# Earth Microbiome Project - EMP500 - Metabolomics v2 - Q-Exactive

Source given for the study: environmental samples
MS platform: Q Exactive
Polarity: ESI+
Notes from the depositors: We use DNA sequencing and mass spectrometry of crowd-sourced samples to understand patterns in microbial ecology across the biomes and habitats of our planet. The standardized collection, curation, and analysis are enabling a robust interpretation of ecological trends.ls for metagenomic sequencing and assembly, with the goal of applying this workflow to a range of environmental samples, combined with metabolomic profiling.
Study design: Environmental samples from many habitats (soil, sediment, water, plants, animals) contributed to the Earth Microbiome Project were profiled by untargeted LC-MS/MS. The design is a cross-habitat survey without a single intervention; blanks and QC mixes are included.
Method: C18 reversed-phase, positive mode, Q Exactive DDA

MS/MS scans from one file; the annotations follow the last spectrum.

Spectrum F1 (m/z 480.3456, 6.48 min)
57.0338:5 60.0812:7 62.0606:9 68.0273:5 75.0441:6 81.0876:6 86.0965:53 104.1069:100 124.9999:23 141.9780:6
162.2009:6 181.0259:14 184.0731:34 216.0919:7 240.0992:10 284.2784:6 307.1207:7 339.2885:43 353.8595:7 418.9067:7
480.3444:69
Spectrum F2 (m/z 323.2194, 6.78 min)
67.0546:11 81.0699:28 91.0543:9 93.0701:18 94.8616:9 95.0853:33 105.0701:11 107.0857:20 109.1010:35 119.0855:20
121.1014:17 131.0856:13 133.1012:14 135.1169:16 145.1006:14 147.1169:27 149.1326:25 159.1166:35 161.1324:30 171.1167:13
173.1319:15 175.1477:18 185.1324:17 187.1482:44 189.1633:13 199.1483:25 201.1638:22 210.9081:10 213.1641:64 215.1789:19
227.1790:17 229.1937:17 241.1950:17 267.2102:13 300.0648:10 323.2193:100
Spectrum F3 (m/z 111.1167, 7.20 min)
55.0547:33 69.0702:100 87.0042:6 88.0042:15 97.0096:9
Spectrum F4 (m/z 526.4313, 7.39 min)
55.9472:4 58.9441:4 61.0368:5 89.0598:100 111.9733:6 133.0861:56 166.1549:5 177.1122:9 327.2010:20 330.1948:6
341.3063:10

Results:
F1 (480.3456): [M+H]+ of C24H50NO6P. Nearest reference: LPC O-16:1; the fit is partial. (ether lysophosphatidylcholine).
Peak assignments: 480.3444 precursor; 240.0992 C8H19NO5P+; 184.0731 C5H15NO4P+; 181.0259 C5H10O5P+; 124.9999 C2H6O4P+; 104.1069 C5H14NO+; 86.0965 C5H12N+; 60.0812 C3H10N+; 57.0338 C3H5O+
F2 (323.2194): The ion is C17H32NaO4+. Another ion of the same compound would help confirm this. Estimated probability 0.96.
Peak assignments: 323.2193 precursor; 227.1790 C17H23+; 215.1789 C16H23+; 213.1641 C16H21+; 201.1638 C15H21+; 199.1483 C15H19+; 189.1633 C14H21+; 187.1482 C14H19+; 185.1324 C14H17+; 175.1477 C13H19+; 173.1319 C13H17+; 171.1167 C13H15+; 161.1324 C12H17+; 159.1166 C12H15+; 149.1326 C11H17+; 147.1169 C11H15+; 145.1006 C11H13+; 135.1169 C10H15+; 133.1012 C10H13+; 131.0856 C10H11+; 121.1014 C9H13+; 119.0855 C9H11+; 109.1010 C8H13+; 107.0857 C8H11+; 105.0701 C8H9+; 95.0853 C7H11+; 93.0701 C7H9+; 91.0543 C7H7+; 81.0699 C6H9+; 67.0546 C5H7+
F3 (111.1167): The ion is C8H15+.
Peak assignments: 69.0702 C5H9+; 55.0547 C4H7+
F4 (526.4313): Likely formula C27H56O8 ([M+NH4]+, ion C27H60NO8+). Class: Organooxygen compounds. Estimated probability 0.96.
Peak assignments: 327.2010 C14H31O8+
Chance of each structure for C27H56O8 [M+NH4]+: CCCCCCCCCCCCCOCCOCCOCCOCCOCCOCCOCCO: 19%; CCCCCCCCCCCC(C)OCCOCCOCCOCCOCCOCCOCCO (in silico): 10%; not listed: 71%
